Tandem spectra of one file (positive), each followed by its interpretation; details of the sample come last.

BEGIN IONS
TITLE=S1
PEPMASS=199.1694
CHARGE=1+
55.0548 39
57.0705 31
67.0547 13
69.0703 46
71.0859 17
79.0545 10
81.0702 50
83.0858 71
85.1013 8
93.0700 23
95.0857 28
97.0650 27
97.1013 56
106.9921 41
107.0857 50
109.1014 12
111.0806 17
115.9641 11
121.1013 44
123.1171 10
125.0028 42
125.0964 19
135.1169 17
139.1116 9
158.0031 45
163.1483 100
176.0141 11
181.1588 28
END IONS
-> Ion formula C12H23O2+; adduct and structure open. RT = 9.3 min.
Assigned peaks: 55.0548 = C4H7+; 57.0705 = C4H9+; 67.0547 = C5H7+; 69.0703 = C5H9+; 71.0859 = C5H11+; 79.0545 = C6H7+; 81.0702 = C6H9+; 83.0858 = C6H11+; 85.1013 = C6H13+; 93.0700 = C7H9+; 95.0857 = C7H11+; 97.0650 = C6H9O+; 97.1013 = C7H13+; 107.0857 = C8H11+ (C4H12O2 lost); 109.1014 = C8H13+ (C4H10O2 lost); 111.0806 = C7H11O+ (C5H12O lost); 121.1013 = C9H13+ (C3H10O2 lost); 123.1171 = C9H15+ (C3H8O2 lost); 125.0964 = C8H13O+ (C4H10O lost); 135.1169 = C10H15+ (C2H8O2 lost); 139.1116 = C9H15O+ (C3H8O lost); 163.1483 = C12H19+ (2 H2O lost); 181.1588 = C12H21O+ (H2O lost)
Structure candidates, most likely first: 5-Dodecanolide, CCCCCCCC1CCCC(=O)O1 as [M+H]+: 9%; 3-hydroxylauric acid, CCCCCCCCCC(O)CC(=O)O as [M+H-H2O]+: 6%; 12-Hydroxy lauric acid, O=C(O)CCCCCCCCCCCO as [M+H-H2O]+: 4%; other: 81%

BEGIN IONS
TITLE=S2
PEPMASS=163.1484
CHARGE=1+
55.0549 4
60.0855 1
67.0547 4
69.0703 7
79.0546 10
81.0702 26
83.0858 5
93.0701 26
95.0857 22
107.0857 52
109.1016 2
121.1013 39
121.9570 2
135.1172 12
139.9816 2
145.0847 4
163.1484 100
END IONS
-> Ion formula C12H19+; adduct and structure open. RT = 9.3 min.
Assigned peaks: 55.0549 = C4H7+; 67.0547 = C5H7+ (C7H12 lost); 69.0703 = C5H9+ (C7H10 lost); 79.0546 = C6H7+ (C6H12 lost); 81.0702 = C6H9+ (C6H10 lost); 83.0858 = C6H11+ (C6H8 lost); 93.0701 = C7H9+ (C5H10 lost); 95.0857 = C7H11+ (C5H8 lost); 107.0857 = C8H11+ (C4H8 lost); 109.1016 = C8H13+ (C4H6 lost); 121.1013 = C9H13+ (C3H6 lost); 135.1172 = C10H15+ (C2H4 lost); 163.1484 = C12H19+ (precursor)

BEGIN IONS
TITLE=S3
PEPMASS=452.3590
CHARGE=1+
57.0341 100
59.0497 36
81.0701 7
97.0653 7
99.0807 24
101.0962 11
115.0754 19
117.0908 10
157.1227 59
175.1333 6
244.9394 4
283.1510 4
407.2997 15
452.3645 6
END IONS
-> Ion C23H50NO7+, likely [M+NH4]+ of C23H46O7; structure open. RT = 9.3 min.
Assigned peaks: 57.0341 = C3H5O+; 59.0497 = C3H7O+; 81.0701 = C6H9+; 97.0653 = C6H9O+; 99.0807 = C6H11O+; 101.0962 = C6H13O+; 115.0754 = C6H11O2+; 117.0908 = C6H13O2+; 157.1227 = C9H17O2+; 175.1333 = C9H19O3+; 407.2997 = C21H43O7+ (C2H7N lost)

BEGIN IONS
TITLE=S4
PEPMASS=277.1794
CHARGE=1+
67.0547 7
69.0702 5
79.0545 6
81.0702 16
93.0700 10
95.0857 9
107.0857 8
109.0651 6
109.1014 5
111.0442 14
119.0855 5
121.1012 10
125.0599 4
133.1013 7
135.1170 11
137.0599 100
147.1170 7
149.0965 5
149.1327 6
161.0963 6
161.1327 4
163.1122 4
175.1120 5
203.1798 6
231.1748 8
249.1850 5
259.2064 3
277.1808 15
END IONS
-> Ion formula C17H25O3+; adduct and structure open. Possibly formed in the source. RT = 9.5 min.
Assigned peaks: 67.0547 = C5H7+; 69.0702 = C5H9+; 79.0545 = C6H7+; 81.0702 = C6H9+; 93.0700 = C7H9+; 95.0857 = C7H11+; 107.0857 = C8H11+; 109.0651 = C7H9O+; 109.1014 = C8H13+; 111.0442 = C6H7O2+; 119.0855 = C9H11+; 121.1012 = C9H13+; 133.1013 = C10H13+; 135.1170 = C10H15+; 137.0599 = C8H9O2+; 147.1170 = C11H15+; 149.0965 = C10H13O+; 149.1327 = C11H17+; 161.0963 = C11H13O+; 163.1122 = C11H15O+; 175.1120 = C12H15O+; 203.1798 = C15H23+ (C2H2O3 lost); 231.1748 = C16H23O+ (CH2O2 lost); 249.1850 = C16H25O2+ (CO lost); 277.1808 = C17H25O3+ (precursor)

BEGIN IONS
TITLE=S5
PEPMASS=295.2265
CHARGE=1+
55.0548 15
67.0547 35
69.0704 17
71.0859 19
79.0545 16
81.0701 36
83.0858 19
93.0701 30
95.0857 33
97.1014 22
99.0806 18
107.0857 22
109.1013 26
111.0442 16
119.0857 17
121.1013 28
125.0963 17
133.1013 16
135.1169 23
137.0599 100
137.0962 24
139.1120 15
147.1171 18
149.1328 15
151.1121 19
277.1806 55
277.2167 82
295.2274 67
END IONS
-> Ion formula C18H31O3+; adduct and structure open. RT = 9.5 min.
Assigned peaks: 55.0548 = C4H7+; 67.0547 = C5H7+; 69.0704 = C5H9+; 71.0859 = C5H11+; 79.0545 = C6H7+; 81.0701 = C6H9+; 83.0858 = C6H11+; 93.0701 = C7H9+; 95.0857 = C7H11+; 97.1014 = C7H13+; 99.0806 = C6H11O+; 107.0857 = C8H11+; 109.1013 = C8H13+; 111.0442 = C6H7O2+; 119.0857 = C9H11+; 121.1013 = C9H13+; 125.0963 = C8H13O+; 133.1013 = C10H13+; 135.1169 = C10H15+; 137.0599 = C8H9O2+; 137.0962 = C9H13O+; 139.1120 = C9H15O+; 147.1171 = C11H15+; 149.1328 = C11H17+; 151.1121 = C10H15O+; 277.2167 = C18H29O2+ (H2O lost); 295.2274 = C18H31O3+ (precursor)

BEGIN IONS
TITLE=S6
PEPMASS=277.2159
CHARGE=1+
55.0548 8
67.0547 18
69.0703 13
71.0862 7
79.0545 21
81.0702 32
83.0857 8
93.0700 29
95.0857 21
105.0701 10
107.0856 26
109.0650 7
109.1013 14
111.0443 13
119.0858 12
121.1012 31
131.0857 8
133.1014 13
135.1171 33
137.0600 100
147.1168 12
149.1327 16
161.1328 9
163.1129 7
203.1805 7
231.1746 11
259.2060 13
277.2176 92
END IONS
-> Ion formula C18H29O2+; adduct and structure open. Likely class: Fatty Acyls. RT = 9.5 min.
Assigned peaks: 55.0548 = C4H7+; 67.0547 = C5H7+; 69.0703 = C5H9+; 71.0862 = C5H11+; 79.0545 = C6H7+; 81.0702 = C6H9+; 83.0857 = C6H11+; 93.0700 = C7H9+; 95.0857 = C7H11+; 105.0701 = C8H9+; 107.0856 = C8H11+; 109.0650 = C7H9O+; 109.1013 = C8H13+; 111.0443 = C6H7O2+; 119.0858 = C9H11+; 121.1012 = C9H13+; 131.0857 = C10H11+; 133.1014 = C10H13+; 135.1171 = C10H15+; 137.0600 = C8H9O2+; 147.1168 = C11H15+; 149.1327 = C11H17+; 161.1328 = C12H17+; 163.1129 = C11H15O+; 203.1805 = C15H23+ (C3H6O2 lost); 231.1746 = C16H23O+ (C2H6O lost); 259.2060 = C18H27O+ (H2O lost); 277.2176 = C18H29O2+ (precursor)

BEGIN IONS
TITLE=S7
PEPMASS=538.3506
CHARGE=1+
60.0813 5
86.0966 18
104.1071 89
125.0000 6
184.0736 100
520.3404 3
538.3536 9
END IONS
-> Lipid LPC 18:1;O (C26H52NO8P, [M+H]+); chains and positions are not fixed. RT = 9.5 min.
Assigned peaks: 60.0813 = C3H10N+; 86.0966 = C5H12N+; 104.1071 = C5H14NO+; 125.0000 = C2H6O4P+; 184.0736 = C5H15NO4P+; 538.3536 = C26H53NO8P+ (precursor)

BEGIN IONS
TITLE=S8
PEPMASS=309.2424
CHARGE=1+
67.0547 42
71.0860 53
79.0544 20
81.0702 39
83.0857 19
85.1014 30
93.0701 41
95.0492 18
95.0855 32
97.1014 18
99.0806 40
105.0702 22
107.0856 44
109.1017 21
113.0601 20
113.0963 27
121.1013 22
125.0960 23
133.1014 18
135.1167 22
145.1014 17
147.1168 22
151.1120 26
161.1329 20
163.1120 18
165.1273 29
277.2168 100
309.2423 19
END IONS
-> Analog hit: FA 18:3;O | [M+H]+ | delta +14.0157 | +CH2. That gives C19H32O3 ([M+H]+). Most simply one more CH2 (methylated form or homolog), position undetermined. Treat the relationship as a lead only. RT = 9.5 min.
Assigned peaks: 67.0547 = C5H7+; 71.0860 = C5H11+; 79.0544 = C6H7+; 81.0702 = C6H9+; 83.0857 = C6H11+; 85.1014 = C6H13+; 93.0701 = C7H9+; 95.0492 = C6H7O+; 95.0855 = C7H11+; 97.1014 = C7H13+; 99.0806 = C6H11O+; 105.0702 = C8H9+; 107.0856 = C8H11+; 109.1017 = C8H13+; 113.0963 = C7H13O+; 121.1013 = C9H13+; 125.0960 = C8H13O+; 133.1014 = C10H13+; 135.1167 = C10H15+; 145.1014 = C11H13+; 147.1168 = C11H15+; 151.1120 = C10H15O+; 161.1329 = C12H17+; 163.1120 = C11H15O+; 165.1273 = C11H17O+; 277.2168 = C18H29O2+ (CH4O lost); 309.2423 = C19H33O3+ (precursor)

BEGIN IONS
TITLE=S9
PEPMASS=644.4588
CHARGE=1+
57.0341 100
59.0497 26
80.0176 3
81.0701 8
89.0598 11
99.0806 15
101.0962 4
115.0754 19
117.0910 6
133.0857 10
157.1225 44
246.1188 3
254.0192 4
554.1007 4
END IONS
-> Ion C31H66NO12+, likely [M+NH4]+ of C31H62O12; structure open. Likely class: Organooxygen compounds. RT = 9.6 min.
Assigned peaks: 57.0341 = C3H5O+; 59.0497 = C3H7O+; 81.0701 = C6H9+; 89.0598 = C4H9O2+; 99.0806 = C6H11O+; 101.0962 = C6H13O+; 115.0754 = C6H11O2+; 117.0910 = C6H13O2+; 133.0857 = C6H13O3+; 157.1225 = C9H17O2+
Structure candidates for C31H62O12 [M+NH4]+, most likely first: C=CCOCC(C)OCC(C)OCC(C)OCC(C)OCC(C)OCC(C)OCCOCCOCCOCCOCCO (in silico): 10%; other: 90%

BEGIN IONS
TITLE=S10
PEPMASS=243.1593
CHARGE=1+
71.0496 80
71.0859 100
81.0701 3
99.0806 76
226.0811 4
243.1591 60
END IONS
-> Ion formula C13H23O4+; adduct and structure open. RT = 9.6 min.
Assigned peaks: 71.0496 = C4H7O+; 71.0859 = C5H11+; 99.0806 = C6H11O+; 243.1591 = C13H23O4+ (precursor)
Structure candidates for C13H24O5 [M+H-H2O]+, most likely first: (3-butanoyloxy-2-hydroxypropyl) hexanoate, CCCCCC(=O)OCC(O)COC(=O)CCC: 13%; (1-butanoyloxy-3-hydroxypropan-2-yl) hexanoate, CCCCCC(=O)OC(CO)COC(=O)CCC (in silico): 4%; other: 83%

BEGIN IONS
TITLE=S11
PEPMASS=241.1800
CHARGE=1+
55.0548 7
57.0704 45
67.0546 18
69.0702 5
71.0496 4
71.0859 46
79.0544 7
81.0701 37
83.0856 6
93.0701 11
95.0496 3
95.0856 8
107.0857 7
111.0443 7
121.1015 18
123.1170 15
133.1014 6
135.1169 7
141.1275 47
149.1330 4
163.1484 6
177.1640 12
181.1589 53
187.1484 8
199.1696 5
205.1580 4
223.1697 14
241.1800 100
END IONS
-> Ion formula C14H25O3+; adduct and structure open. RT = 9.7 min.
Assigned peaks: 55.0548 = C4H7+; 57.0704 = C4H9+; 67.0546 = C5H7+; 69.0702 = C5H9+; 71.0496 = C4H7O+; 71.0859 = C5H11+; 79.0544 = C6H7+; 81.0701 = C6H9+; 83.0856 = C6H11+; 93.0701 = C7H9+; 95.0496 = C6H7O+; 95.0856 = C7H11+; 107.0857 = C8H11+; 111.0443 = C6H7O2+; 121.1015 = C9H13+; 123.1170 = C9H15+; 135.1169 = C10H15+; 141.1275 = C9H17O+; 149.1330 = C11H17+ (C3H8O3 lost); 163.1484 = C12H19+ (C2H6O3 lost); 177.1640 = C13H21+ (CH2O2 + H2O lost); 181.1589 = C12H21O+ (C2H4O2 lost); 187.1484 = C14H19+ (3 H2O lost); 199.1696 = C12H23O2+ (C2H2O lost); 223.1697 = C14H23O2+ (H2O lost); 241.1800 = C14H25O3+ (precursor)
Structure candidates for C14H26O4 [M+H-H2O]+, most likely first: CCCCCCCCC(=O)CCC(O)CC(=O)O (in silico): 9%; 6-hydroxy-4-oxotetradecanoic acid, CCCCCCCCC(O)CC(=O)CCC(=O)O: 4%; other: 87%

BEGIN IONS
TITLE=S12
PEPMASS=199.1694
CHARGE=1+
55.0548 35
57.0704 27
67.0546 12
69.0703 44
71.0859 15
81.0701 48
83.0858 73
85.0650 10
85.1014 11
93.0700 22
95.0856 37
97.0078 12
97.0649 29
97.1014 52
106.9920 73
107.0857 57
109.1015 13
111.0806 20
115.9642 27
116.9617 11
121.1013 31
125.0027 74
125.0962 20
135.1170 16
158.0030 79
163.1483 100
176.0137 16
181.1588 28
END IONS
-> Ion formula C12H23O2+; adduct and structure open. RT = 9.7 min.
Assigned peaks: 55.0548 = C4H7+; 57.0704 = C4H9+; 67.0546 = C5H7+; 69.0703 = C5H9+; 71.0859 = C5H11+; 81.0701 = C6H9+; 83.0858 = C6H11+; 85.0650 = C5H9O+; 85.1014 = C6H13+; 93.0700 = C7H9+; 95.0856 = C7H11+; 97.0649 = C6H9O+; 97.1014 = C7H13+; 107.0857 = C8H11+ (C4H12O2 lost); 109.1015 = C8H13+ (C4H10O2 lost); 111.0806 = C7H11O+ (C5H12O lost); 121.1013 = C9H13+ (C3H10O2 lost); 125.0962 = C8H13O+ (C4H10O lost); 135.1170 = C10H15+ (C2H8O2 lost); 163.1483 = C12H19+ (2 H2O lost); 181.1588 = C12H21O+ (H2O lost)

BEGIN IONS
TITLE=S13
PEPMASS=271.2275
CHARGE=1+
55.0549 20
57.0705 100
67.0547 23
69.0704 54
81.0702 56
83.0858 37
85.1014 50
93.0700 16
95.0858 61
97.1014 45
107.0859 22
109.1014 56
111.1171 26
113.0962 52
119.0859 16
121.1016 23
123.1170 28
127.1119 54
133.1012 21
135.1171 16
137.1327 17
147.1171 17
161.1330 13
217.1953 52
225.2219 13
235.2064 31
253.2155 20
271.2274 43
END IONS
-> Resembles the [M+H]+ spectrum of FA 18:2;O (m/z 297.2424); the precursor differs by -C2H2. Formula C16H30O3, [M+H]+. The scaffold is a hypothesis. RT = 9.8 min.
Assigned peaks: 55.0549 = C4H7+; 57.0705 = C4H9+; 67.0547 = C5H7+; 69.0704 = C5H9+; 81.0702 = C6H9+; 83.0858 = C6H11+; 85.1014 = C6H13+; 93.0700 = C7H9+; 95.0858 = C7H11+; 97.1014 = C7H13+; 107.0859 = C8H11+; 109.1014 = C8H13+; 111.1171 = C8H15+; 113.0962 = C7H13O+; 119.0859 = C9H11+; 121.1016 = C9H13+; 123.1170 = C9H15+; 127.1119 = C8H15O+; 133.1012 = C10H13+; 135.1171 = C10H15+; 137.1327 = C10H17+; 147.1171 = C11H15+; 217.1953 = C16H25+ (3 H2O lost); 235.2064 = C16H27O+ (2 H2O lost); 271.2274 = C16H31O3+ (precursor)

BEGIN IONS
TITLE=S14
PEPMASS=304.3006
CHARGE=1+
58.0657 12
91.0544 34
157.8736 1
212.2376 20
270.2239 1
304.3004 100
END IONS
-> [M]+ of C21H38N: Benzododecinium, CCCCCCCCCCCC[N+](C)(C)Cc1ccccc1, or an isomer much like it. Likely class: Benzene and substituted derivatives. RT = 9.8 min.
Assigned peaks: 58.0657 = C3H8N+; 91.0544 = C7H7+; 212.2376 = C14H30N+ (C7H8 lost); 304.3004 = C21H38N+ (precursor)
Structure candidates for C21H38N [M]+, most likely first: Benzododecinium, CCCCCCCCCCCC[N+](C)(C)Cc1ccccc1: 97%; other: 3%

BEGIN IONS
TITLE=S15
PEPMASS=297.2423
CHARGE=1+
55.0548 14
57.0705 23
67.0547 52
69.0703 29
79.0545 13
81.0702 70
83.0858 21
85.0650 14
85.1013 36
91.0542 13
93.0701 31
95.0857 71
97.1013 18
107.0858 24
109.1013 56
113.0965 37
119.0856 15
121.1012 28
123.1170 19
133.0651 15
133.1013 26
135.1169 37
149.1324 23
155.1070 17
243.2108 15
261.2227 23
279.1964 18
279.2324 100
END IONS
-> Ion formula C18H33O3+; adduct and structure open. RT = 9.8 min.
Assigned peaks: 55.0548 = C4H7+; 57.0705 = C4H9+; 67.0547 = C5H7+; 69.0703 = C5H9+; 79.0545 = C6H7+; 81.0702 = C6H9+; 83.0858 = C6H11+; 85.0650 = C5H9O+; 85.1013 = C6H13+; 91.0542 = C7H7+; 93.0701 = C7H9+; 95.0857 = C7H11+; 97.1013 = C7H13+; 107.0858 = C8H11+; 109.1013 = C8H13+; 113.0965 = C7H13O+; 119.0856 = C9H11+; 121.1012 = C9H13+; 123.1170 = C9H15+; 133.0651 = C9H9O+; 133.1013 = C10H13+; 135.1169 = C10H15+; 149.1324 = C11H17+; 155.1070 = C9H15O2+; 243.2108 = C18H27+ (3 H2O lost); 279.2324 = C18H31O2+ (H2O lost)

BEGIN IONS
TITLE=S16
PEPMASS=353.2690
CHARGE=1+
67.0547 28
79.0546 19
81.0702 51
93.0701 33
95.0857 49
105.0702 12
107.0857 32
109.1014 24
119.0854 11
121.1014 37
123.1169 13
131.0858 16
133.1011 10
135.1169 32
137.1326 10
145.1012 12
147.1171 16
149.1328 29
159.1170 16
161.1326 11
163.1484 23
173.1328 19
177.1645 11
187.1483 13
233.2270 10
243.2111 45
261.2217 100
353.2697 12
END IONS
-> Ion formula C21H37O4+; adduct and structure open. Likely class: Fatty Acyls. RT = 9.8 min.
Assigned peaks: 67.0547 = C5H7+; 79.0546 = C6H7+; 81.0702 = C6H9+; 93.0701 = C7H9+; 95.0857 = C7H11+; 105.0702 = C8H9+; 107.0857 = C8H11+; 109.1014 = C8H13+; 119.0854 = C9H11+; 121.1014 = C9H13+; 123.1169 = C9H15+; 131.0858 = C10H11+; 133.1011 = C10H13+; 135.1169 = C10H15+; 137.1326 = C10H17+; 145.1012 = C11H13+; 147.1171 = C11H15+; 149.1328 = C11H17+; 159.1170 = C12H15+; 161.1326 = C12H17+; 163.1484 = C12H19+; 173.1328 = C13H17+; 177.1645 = C13H21+; 187.1483 = C14H19+; 233.2270 = C17H29+; 243.2111 = C18H27+; 261.2217 = C18H29O+ (C3H8O3 lost); 353.2697 = C21H37O4+ (precursor)

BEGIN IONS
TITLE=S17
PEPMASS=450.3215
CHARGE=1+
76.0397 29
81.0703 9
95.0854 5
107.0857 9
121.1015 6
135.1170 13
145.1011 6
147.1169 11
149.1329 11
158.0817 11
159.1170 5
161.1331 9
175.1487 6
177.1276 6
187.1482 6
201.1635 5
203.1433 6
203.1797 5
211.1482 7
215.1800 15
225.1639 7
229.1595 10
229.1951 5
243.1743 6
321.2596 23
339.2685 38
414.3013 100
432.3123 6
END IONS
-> [M+H]+ of C26H43NO5: Glycoursodeoxycholic acid, CC(CCC(=O)NCC(=O)O)C1CCC2C3C(O)CC4CC(O)CCC4(C)C3CCC12C, or an isomer much like it. Likely class: Steroids and steroid derivatives. RT = 9.8 min.
Assigned peaks: 76.0397 = C2H6NO2+; 81.0703 = C6H9+; 95.0854 = C7H11+; 107.0857 = C8H11+; 121.1015 = C9H13+; 135.1170 = C10H15+; 145.1011 = C11H13+; 147.1169 = C11H15+; 149.1329 = C11H17+; 158.0817 = C7H12NO3+; 159.1170 = C12H15+; 161.1331 = C12H17+; 175.1487 = C13H19+; 177.1276 = C12H17O+; 187.1482 = C14H19+; 201.1635 = C15H21+; 203.1433 = C14H19O+; 203.1797 = C15H23+; 211.1482 = C16H19+; 215.1800 = C16H23+; 225.1639 = C17H21+; 229.1595 = C16H21O+; 229.1951 = C17H25+; 243.1743 = C17H23O+; 339.2685 = C24H35O+; 414.3013 = C26H40NO3+ (2 H2O lost); 432.3123 = C26H42NO4+ (H2O lost)
Structure candidates for C26H43NO5 [M+H]+, most likely first: glycodeoxycholic acid, CC(CCC(=O)NCC(=O)O)C1CCC2C3CCC4CC(O)CCC4(C)C3CC(O)C12C: 30%; Glycoursodeoxycholic acid, CC(CCC(=O)NCC(=O)O)C1CCC2C3C(O)CC4CC(O)CCC4(C)C3CCC12C: 11%; other: 59%

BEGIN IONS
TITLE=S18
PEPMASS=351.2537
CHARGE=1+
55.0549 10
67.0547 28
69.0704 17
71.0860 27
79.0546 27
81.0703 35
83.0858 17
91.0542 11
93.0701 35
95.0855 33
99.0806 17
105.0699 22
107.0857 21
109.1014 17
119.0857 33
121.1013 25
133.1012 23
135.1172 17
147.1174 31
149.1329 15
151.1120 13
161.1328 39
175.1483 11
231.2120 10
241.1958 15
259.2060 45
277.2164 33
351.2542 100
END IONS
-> Ion formula C21H35O4+; adduct and structure open. RT = 9.8 min.
Assigned peaks: 55.0549 = C4H7+; 67.0547 = C5H7+; 69.0704 = C5H9+; 71.0860 = C5H11+; 79.0546 = C6H7+; 81.0703 = C6H9+; 83.0858 = C6H11+; 91.0542 = C7H7+; 93.0701 = C7H9+; 95.0855 = C7H11+; 99.0806 = C6H11O+; 105.0699 = C8H9+; 107.0857 = C8H11+; 109.1014 = C8H13+; 119.0857 = C9H11+; 121.1013 = C9H13+; 133.1012 = C10H13+; 135.1172 = C10H15+; 147.1174 = C11H15+; 149.1329 = C11H17+; 151.1120 = C10H15O+; 161.1328 = C12H17+; 175.1483 = C13H19+; 231.2120 = C17H27+; 241.1958 = C18H25+; 259.2060 = C18H27O+ (C3H8O3 lost); 277.2164 = C18H29O2+ (C3H6O2 lost); 351.2542 = C21H35O4+ (precursor)

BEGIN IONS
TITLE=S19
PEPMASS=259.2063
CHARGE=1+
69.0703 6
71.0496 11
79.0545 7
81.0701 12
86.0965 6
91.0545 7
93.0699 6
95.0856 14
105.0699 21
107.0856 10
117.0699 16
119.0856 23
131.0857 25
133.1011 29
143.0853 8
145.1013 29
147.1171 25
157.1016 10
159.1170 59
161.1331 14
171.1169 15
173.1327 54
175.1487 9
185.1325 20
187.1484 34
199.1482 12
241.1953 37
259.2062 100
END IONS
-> Formula only (level 4): ion C18H27O+; adduct uncertain. Co-elutes with S18, which gives this ion as a fragment: possibly formed in the source. RT = 9.8 min.
Assigned peaks: 69.0703 = C5H9+; 71.0496 = C4H7O+; 79.0545 = C6H7+; 81.0701 = C6H9+; 91.0545 = C7H7+; 93.0699 = C7H9+; 95.0856 = C7H11+; 105.0699 = C8H9+; 107.0856 = C8H11+; 117.0699 = C9H9+; 119.0856 = C9H11+; 131.0857 = C10H11+; 133.1011 = C10H13+; 143.0853 = C11H11+; 145.1013 = C11H13+; 147.1171 = C11H15+; 157.1016 = C12H13+; 159.1170 = C12H15+; 161.1331 = C12H17+ (C6H10O lost); 171.1169 = C13H15+ (C5H12O lost); 173.1327 = C13H17+ (C5H10O lost); 175.1487 = C13H19+ (C5H8O lost); 185.1325 = C14H17+ (C4H10O lost); 187.1484 = C14H19+ (C4H8O lost); 199.1482 = C15H19+ (C3H8O lost); 241.1953 = C18H25+ (H2O lost); 259.2062 = C18H27O+ (precursor)

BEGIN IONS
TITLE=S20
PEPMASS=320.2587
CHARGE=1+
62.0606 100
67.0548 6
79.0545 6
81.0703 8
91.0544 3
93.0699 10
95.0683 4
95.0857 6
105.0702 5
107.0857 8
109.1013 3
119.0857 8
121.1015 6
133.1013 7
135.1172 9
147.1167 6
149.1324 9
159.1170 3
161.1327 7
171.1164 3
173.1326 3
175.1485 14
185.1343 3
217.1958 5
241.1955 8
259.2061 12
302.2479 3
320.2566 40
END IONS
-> N-acylethanolamine; NAE 18:4; C20H33NO2; [M+H]+. The chain is known only by its carbons and double bonds. RT = 9.8 min.
Assigned peaks: 62.0606 = C2H8NO+; 67.0548 = C5H7+; 79.0545 = C6H7+; 81.0703 = C6H9+; 93.0699 = C7H9+; 95.0857 = C7H11+; 105.0702 = C8H9+; 107.0857 = C8H11+; 119.0857 = C9H11+; 121.1015 = C9H13+; 133.1013 = C10H13+; 135.1172 = C10H15+; 147.1167 = C11H15+; 149.1324 = C11H17+; 161.1327 = C12H17+; 175.1485 = C13H19+; 217.1958 = C16H25+; 241.1955 = C18H25+ (C2H9NO2 lost); 259.2061 = C18H27O+ (C2H7NO lost); 320.2566 = C20H34NO2+ (precursor)

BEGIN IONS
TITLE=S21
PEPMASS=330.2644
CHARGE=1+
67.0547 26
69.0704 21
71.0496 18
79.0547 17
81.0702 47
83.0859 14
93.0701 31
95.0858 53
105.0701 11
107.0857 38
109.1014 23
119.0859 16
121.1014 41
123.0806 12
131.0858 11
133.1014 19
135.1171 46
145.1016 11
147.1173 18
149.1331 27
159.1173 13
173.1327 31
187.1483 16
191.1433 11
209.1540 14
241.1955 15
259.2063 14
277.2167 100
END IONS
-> Ion C18H36NO4+, likely [M+NH4]+ of C18H32O4; structure open. RT = 9.9 min.
Assigned peaks: 67.0547 = C5H7+; 69.0704 = C5H9+; 71.0496 = C4H7O+; 79.0547 = C6H7+; 81.0702 = C6H9+; 83.0859 = C6H11+; 93.0701 = C7H9+; 95.0858 = C7H11+; 105.0701 = C8H9+; 107.0857 = C8H11+; 109.1014 = C8H13+; 119.0859 = C9H11+; 121.1014 = C9H13+; 123.0806 = C8H11O+; 131.0858 = C10H11+; 133.1014 = C10H13+; 135.1171 = C10H15+; 145.1016 = C11H13+; 147.1173 = C11H15+; 149.1331 = C11H17+; 159.1173 = C12H15+; 173.1327 = C13H17+; 241.1955 = C18H25+ (H11NO4 lost); 259.2063 = C18H27O+ (H9NO3 lost); 277.2167 = C18H29O2+ (2 H2O + NH3 lost)

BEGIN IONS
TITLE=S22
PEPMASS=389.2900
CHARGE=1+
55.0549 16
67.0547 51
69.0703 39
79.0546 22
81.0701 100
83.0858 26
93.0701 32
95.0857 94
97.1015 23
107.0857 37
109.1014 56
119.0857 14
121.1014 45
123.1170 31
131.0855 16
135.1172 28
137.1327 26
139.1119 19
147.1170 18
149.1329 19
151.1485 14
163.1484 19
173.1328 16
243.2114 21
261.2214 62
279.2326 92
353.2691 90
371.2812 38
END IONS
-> Ion C21H41O6+, likely [M+H]+ of C21H40O6; structure open. Likely class: Fatty Acyls. RT = 9.9 min.
Assigned peaks: 55.0549 = C4H7+; 67.0547 = C5H7+; 69.0703 = C5H9+; 79.0546 = C6H7+; 81.0701 = C6H9+; 83.0858 = C6H11+; 93.0701 = C7H9+; 95.0857 = C7H11+; 97.1015 = C7H13+; 107.0857 = C8H11+; 109.1014 = C8H13+; 119.0857 = C9H11+; 121.1014 = C9H13+; 123.1170 = C9H15+; 131.0855 = C10H11+; 135.1172 = C10H15+; 137.1327 = C10H17+; 139.1119 = C9H15O+; 147.1170 = C11H15+; 149.1329 = C11H17+; 151.1485 = C11H19+; 163.1484 = C12H19+; 173.1328 = C13H17+; 243.2114 = C18H27+; 261.2214 = C18H29O+; 279.2326 = C18H31O2+; 353.2691 = C21H37O4+ (2 H2O lost)

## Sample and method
MS platform: Q Exactive
Method: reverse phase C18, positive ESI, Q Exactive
Material: Burger
Extract: methanol-water 1:1
Data set: Burger ingredients common human diet
Keywords: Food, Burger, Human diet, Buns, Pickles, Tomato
